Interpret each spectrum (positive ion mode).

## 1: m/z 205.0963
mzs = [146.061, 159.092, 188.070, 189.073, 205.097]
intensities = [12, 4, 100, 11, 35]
label = ["C9H8NO+ loss of C2H5NO", "C10H11N2+ loss of CH2O2", "C11H10NO2+ loss of NH3", "", "C11H13N2O2+ (precursor)"]
ID: [M+H]+ of Tryptophan (C11H12N2O2); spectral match. NC(Cc1c[nH]c2ccccc12)C(=O)O Could also be O=C(O)CNCc1c[nH]c2ccccc12. RT 1.2 min.

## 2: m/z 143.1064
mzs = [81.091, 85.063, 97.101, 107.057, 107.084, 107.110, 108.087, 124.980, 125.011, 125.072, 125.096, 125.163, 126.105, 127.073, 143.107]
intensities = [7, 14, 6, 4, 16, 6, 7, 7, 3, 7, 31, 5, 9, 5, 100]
label = ["", "", "C7H13+ loss of CH2O2", "", "C8H11+ loss of 2 H2O", "", "", "", "", "", "C8H13O+ loss of H2O", "", "", "", "C8H15O2+ (precursor)"]
ID: Likely formula C8H14O2 ([M+H]+, ion C8H15O2+). Estimated probability 0.97. RT 1.4 min.
Ranked candidates for C8H14O2 [M+H]+: 4,6-dimethyloxepan-2-one, CC1COC(=O)CC(C)C1 (35%) | 6,7-dimethyloxepan-2-one, CC1CCCC(=O)OC1C (8%) | gamma-Octanolactone, CCCCC1CCC(=O)O1 (8%) | none of these (49%)

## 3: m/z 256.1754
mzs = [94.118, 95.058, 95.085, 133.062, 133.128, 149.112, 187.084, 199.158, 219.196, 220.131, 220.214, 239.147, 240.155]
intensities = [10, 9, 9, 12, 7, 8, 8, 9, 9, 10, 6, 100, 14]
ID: Unassigned. RT 1.8 min.

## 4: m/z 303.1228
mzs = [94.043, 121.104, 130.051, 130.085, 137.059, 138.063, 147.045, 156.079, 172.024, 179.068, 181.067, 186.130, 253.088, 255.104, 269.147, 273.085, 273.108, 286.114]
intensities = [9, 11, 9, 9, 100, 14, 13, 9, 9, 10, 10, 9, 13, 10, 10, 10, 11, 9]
label = ["", "", "", "", "C8H9O2+", "", "C9H7O2+", "", "", "C10H11O3+", "", "", "C16H13O3+ loss of CH6O2", "C16H15O3+ loss of CH4O2", "", "", "", ""]
ID: Ion formula C17H19O5+; adduct and structure open. Estimated probability 0.92. RT 2.2 min.

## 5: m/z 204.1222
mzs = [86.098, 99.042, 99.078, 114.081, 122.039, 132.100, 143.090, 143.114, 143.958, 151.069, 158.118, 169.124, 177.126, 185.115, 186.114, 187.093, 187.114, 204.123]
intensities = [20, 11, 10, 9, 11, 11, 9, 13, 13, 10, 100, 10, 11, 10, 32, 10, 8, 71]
label = ["C5H12N+", "C5H7O2+", "", "", "", "", "", "", "", "", "C8H16NO2+ loss of CH2O2", "", "", "", "C9H16NO3+ loss of H2O", "", "", "C9H18NO4+ (precursor)"]
ID: Ion formula C9H18NO4+; adduct and structure open. Estimated probability 0.99. RT 2.6 min.

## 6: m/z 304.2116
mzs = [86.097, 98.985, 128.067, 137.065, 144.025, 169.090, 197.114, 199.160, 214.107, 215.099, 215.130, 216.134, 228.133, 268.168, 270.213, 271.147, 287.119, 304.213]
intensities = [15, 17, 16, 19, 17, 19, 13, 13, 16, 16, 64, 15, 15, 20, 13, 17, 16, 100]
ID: Unassigned. RT 2.6 min.

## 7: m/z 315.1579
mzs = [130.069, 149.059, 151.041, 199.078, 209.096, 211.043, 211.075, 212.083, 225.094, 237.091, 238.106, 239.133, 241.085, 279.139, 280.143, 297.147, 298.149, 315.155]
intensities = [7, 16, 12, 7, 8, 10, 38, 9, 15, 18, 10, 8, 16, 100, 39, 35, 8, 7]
label = ["", "C9H9O2+", "", "", "C15H13O+", "", "C14H11O2+", "", "C15H13O2+ loss of C4H10O2", "C16H13O2+ loss of C3H10O2", "", "", "C15H13O3+ loss of C4H10O", "C19H19O2+ loss of 2 H2O", "", "C19H21O3+ loss of H2O", "", "C19H23O4+ (precursor)"]
ID: Likely formula C19H22O4 ([M+H]+, ion C19H23O4+). Estimated probability 0.92. RT 2.8 min.
Ranked candidates for C19H22O4 [M+H]+: Oc1ccc2cc1Oc1ccc(cc1)CCC(O)CC(O)CC2 (31%) | Oc1ccc2cc1Oc1ccc(cc1)CCCCC(O)C(O)C2 (in silico) (4%) | Oc1ccc2cc1Oc1ccc(cc1)C(O)CCCC(O)CC2 (4%) | Oc1ccc2cc1Oc1ccc(cc1)C(O)CC(O)CCCC2 (3%) | none of these (58%)

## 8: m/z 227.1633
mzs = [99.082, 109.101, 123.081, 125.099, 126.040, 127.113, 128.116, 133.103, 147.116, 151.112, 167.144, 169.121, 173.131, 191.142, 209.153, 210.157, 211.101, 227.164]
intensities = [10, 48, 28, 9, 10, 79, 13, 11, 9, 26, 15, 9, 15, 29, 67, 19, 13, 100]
label = ["C6H11O+", "C8H13+", "C8H11O+", "", "", "C8H15O+", "", "C10H13+ loss of C3H10O3", "C11H15+ loss of C2H8O3", "C10H15O+ loss of C3H8O2", "C11H19O+ loss of C2H4O2", "C10H17O2+ loss of C3H6O", "C13H17+ loss of 3 H2O", "C13H19O+ loss of 2 H2O", "C13H21O2+ loss of H2O", "", "", "C13H23O3+ (precursor)"]
ID: Ion formula C13H23O3+; adduct and structure open. Estimated probability 1.00. RT 3.0 min.

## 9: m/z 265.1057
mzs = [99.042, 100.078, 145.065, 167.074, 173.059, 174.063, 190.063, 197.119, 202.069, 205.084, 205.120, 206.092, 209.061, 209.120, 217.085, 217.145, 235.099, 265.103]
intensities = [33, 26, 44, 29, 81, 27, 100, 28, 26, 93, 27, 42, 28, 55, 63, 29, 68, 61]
label = ["C5H7O2+", "", "C10H9O+", "", "C11H9O2+ loss of C3H8O3", "", "", "", "", "C12H13O3+ loss of C2H4O2", "", "", "", "", "C13H13O3+ loss of CH4O2", "", "C13H15O4+ loss of CH2O", ""]
ID: Tentative composition C14H17O5+. Estimated probability 0.79. RT 3.1 min.

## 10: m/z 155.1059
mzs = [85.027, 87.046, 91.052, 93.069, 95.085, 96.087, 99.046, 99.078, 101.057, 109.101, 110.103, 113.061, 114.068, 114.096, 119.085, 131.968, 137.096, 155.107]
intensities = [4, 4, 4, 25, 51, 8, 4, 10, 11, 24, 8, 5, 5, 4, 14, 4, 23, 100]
label = ["C4H5O2+ loss of C5H10", "C4H7O2+ loss of C5H8", "", "C7H9+ loss of C2H6O2", "C7H11+ loss of C2H4O2", "", "C5H7O2+ loss of C4H8", "", "", "C8H13+ loss of CH2O2", "", "C6H9O2+ loss of C3H6", "", "", "C9H11+ loss of 2 H2O", "", "C9H13O+ loss of H2O", "C9H15O2+ (precursor)"]
ID: Likely formula C9H14O2 ([M+H]+, ion C9H15O2+). Estimated probability 0.89. RT 3.6 min.
Ranked candidates for C9H14O2 [M+H]+: 5-pent-1-enyloxolan-2-one, CCCC=CC1CCC(=O)O1 (14%) | 5-(3-methylbut-1-enyl)oxolan-2-one, CC(C)C=CC1CCC(=O)O1 (4%) | none of these (82%)

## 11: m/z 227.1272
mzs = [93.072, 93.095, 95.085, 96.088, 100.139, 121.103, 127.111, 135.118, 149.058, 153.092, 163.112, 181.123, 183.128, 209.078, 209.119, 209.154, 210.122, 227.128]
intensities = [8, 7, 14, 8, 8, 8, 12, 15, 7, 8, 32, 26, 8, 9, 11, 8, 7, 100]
label = ["", "", "C7H11+", "", "", "", "C8H15O+", "C10H15+ loss of C2H4O4", "C9H9O2+ loss of C3H10O2", "C9H13O2+ loss of C3H6O2", "C11H15O+ loss of CH2O2 + H2O", "C11H17O2+ loss of CH2O2", "", "", "C12H17O3+ loss of H2O", "", "", "C12H19O4+ (precursor)"]
ID: Ion formula C12H19O4+; adduct and structure open. Estimated probability 0.99. RT 3.7 min.

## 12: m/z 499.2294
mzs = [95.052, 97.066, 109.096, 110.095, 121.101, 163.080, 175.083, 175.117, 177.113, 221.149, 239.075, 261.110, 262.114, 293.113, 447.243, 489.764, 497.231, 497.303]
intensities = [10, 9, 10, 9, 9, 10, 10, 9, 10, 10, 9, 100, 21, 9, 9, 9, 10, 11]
label = ["", "C6H9O+", "", "", "C9H13+", "", "", "", "C8H17O4+", "C12H22NaO2+", "C8H15O8+", "", "", "C17H18NaO3+", "C25H35O7+ loss of CHNaO", "", "", ""]
ID: Likely formula C13H18O4 ([2M+Na]+, ion C26H36NaO8+). Likely class: Benzene and substituted derivatives. This ion alone may not settle the call. Estimated probability 0.93. RT 4.0 min.

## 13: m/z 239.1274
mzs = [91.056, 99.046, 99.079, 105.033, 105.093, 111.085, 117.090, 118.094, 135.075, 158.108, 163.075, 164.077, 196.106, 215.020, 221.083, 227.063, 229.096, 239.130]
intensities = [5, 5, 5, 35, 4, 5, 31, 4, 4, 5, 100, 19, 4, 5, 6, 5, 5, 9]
label = ["C7H7+", "", "C6H11O+", "C7H5O+", "", "", "C6H13O2+", "", "", "", "C10H11O2+ loss of C3H8O2", "", "", "", "", "", "", "C13H19O4+ (precursor)"]
ID: Likely formula C13H18O4 ([M+H]+, ion C13H19O4+). Estimated probability 0.93. RT 4.1 min.
Ranked candidates for C13H18O4 [M+H]+: 1-(2-hydroxypropoxy)propan-2-yl benzoate, CC(O)COCC(C)OC(=O)c1ccccc1 (30%) | 3-(3-hydroxypropoxy)propyl benzoate, O=C(OCCCOCCCO)c1ccccc1 (12%) | 2-(2-hydroxypropoxy)propyl benzoate, CC(O)COC(C)COC(=O)c1ccccc1 (6%) | 1-(1-hydroxypropan-2-yloxy)propan-2-yl benzoate, CC(CO)OCC(C)OC(=O)c1ccccc1 (6%) | 2-(1-hydroxypropan-2-yloxy)propyl benzoate, CC(CO)OC(C)COC(=O)c1ccccc1 (3%) | none of these (43%)

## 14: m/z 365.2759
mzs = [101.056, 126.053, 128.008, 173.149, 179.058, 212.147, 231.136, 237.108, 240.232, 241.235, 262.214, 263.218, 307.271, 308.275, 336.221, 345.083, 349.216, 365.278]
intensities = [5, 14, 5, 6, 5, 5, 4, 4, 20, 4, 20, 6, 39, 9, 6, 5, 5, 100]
label = ["", "C4H9NNaO2+", "", "", "", "", "", "", "C15H30NO+", "", "", "", "C17H36N2NaO+ loss of C2H2O2", "", "", "", "", "C19H38N2NaO3+ (precursor)"]
ID: [M+Na]+ of C19H38N2O3: Lauramidopropyl betaine, CCCCCCCCCCCC(=O)NCCC[N+](C)(C)CC(=O)[O-], or an isomer much like it. Estimated probability 1.00. RT 4.6 min.
Ranked candidates for C19H38N2O3 [M+Na]+: Lauramidopropyl betaine, CCCCCCCCCCCC(=O)NCCC[N+](C)(C)CC(=O)[O-] (100%) | none of these (0%)

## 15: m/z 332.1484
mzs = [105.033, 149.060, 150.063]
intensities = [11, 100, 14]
label = ["C7H5O+ benzoyl", "C9H9O2+", ""]
ID: Diethylene glycol dibenzoate, O=C(OCCOCCOC(=O)c1ccccc1)c1ccccc1; C18H18O5, [M+NH4]+. No standard was run. Estimated probability 0.97. RT 5.4 min.
Ranked candidates for C18H18O5 [M+NH4]+: Diethylene glycol dibenzoate, O=C(OCCOCCOC(=O)c1ccccc1)c1ccccc1 (97%) | none of these (3%)

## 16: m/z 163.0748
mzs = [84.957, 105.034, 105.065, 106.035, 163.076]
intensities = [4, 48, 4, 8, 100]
label = ["", "C7H5O+ loss of C3H6O", "", "", "C10H11O2+ (precursor)"]
ID: Ion formula C10H11O2+; adduct and structure open. Possibly formed in the source. Estimated probability 1.00. RT 6.1 min.

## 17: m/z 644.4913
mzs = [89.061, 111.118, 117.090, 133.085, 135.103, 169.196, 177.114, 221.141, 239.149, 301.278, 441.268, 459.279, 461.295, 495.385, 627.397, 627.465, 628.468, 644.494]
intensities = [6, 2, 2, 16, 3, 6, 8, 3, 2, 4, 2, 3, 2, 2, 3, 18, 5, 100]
label = ["C4H9O2+", "C8H15+", "C6H13O2+", "C6H13O3+", "C6H15O3+", "C12H25+", "C8H17O4+", "", "C10H23O6+", "", "", "C20H43O11+", "", "C26H55O8+", "", "C32H67O11+ loss of NH3", "", "C32H70NO11+ (precursor)"]
ID: Ion formula C32H70NO11+; adduct and structure open. Likely class: Organooxygen compounds. Estimated probability 0.98. RT 6.6 min.

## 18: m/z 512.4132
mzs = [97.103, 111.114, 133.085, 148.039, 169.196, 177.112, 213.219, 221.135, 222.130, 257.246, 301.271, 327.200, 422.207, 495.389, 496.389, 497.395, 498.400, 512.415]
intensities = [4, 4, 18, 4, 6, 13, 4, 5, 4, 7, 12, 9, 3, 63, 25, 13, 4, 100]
label = ["C7H13+", "", "C6H13O3+", "", "C12H25+", "C8H17O4+", "C14H29O+", "", "", "C16H33O2+", "", "C14H31O8+", "", "C26H55O8+ loss of NH3", "C25H54NO8+ loss of CH4", "", "", "C26H58NO8+ (precursor)"]
ID: Ion formula C26H58NO8+; adduct and structure open. Estimated probability 0.97. RT 6.6 min.

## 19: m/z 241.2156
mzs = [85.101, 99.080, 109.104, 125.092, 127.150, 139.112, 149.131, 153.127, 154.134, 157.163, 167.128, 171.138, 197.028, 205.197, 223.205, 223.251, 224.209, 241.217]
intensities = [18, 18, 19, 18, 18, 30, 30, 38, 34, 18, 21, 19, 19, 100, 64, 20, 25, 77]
label = ["C6H13+", "C6H11O+", "", "", "C9H19+", "C9H15O+", "", "C10H17O+ loss of C5H12O", "", "", "", "C10H19O2+ loss of C5H10", "", "C15H25+ loss of 2 H2O", "C15H27O+ loss of H2O", "", "", "C15H29O2+ (precursor)"]
ID: Ion formula C15H29O2+; adduct and structure open. Estimated probability 0.99. RT 6.9 min.
Ranked candidates for C15H28O2 [M+H]+: Cyclopentadecanolide, O=C1CCCCCCCCCCCCCCO1 (10%) | none of these (90%)

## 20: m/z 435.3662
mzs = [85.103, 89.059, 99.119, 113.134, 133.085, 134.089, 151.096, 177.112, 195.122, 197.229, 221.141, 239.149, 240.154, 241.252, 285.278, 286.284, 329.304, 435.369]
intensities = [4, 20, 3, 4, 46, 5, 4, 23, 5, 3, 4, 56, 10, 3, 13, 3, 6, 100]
label = ["C6H13+", "", "C7H15+", "C8H17+", "", "", "C6H15O4+", "", "C8H19O5+", "", "", "C10H23O6+", "", "", "", "", "", "C24H51O6+ (precursor)"]
ID: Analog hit: Laureth-5 | CCCCCCCCCCCCOCCOCCOCCOCCOCCO | [M+H]+ | delta +28.0313 | +C2H4. That gives C24H50O6 ([M+H]+). Reads as C2H4 more (chain two carbons longer, or two methyls). Treat the relationship as a lead only. RT 7.3 min.

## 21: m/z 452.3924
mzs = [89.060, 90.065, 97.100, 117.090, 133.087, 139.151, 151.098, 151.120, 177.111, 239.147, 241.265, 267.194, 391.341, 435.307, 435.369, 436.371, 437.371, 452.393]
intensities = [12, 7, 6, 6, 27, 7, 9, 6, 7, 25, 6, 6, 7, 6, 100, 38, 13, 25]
label = ["", "", "C7H13+", "C6H13O2+", "", "", "C6H15O4+", "", "", "C10H23O6+", "", "", "C22H47O5+ loss of C2H7NO", "", "C24H51O6+ loss of NH3", "", "", "C24H54NO6+ (precursor)"]
ID: Likely formula C24H50O6 ([M+NH4]+, ion C24H54NO6+). Estimated probability 0.94. RT 7.4 min.
Ranked candidates for C24H50O6 [M+NH4]+: CCCCCCCCCCCCCCOCCOCCOCCOCCOCCO (52%) | none of these (48%)

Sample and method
Organism or sample type: Homo sapiens
MS platform: maXis
Material: skin swab, armpit
Method: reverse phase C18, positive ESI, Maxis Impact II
Time: Week 12
Clinical group: healthy
Project: Lululemon clothes study
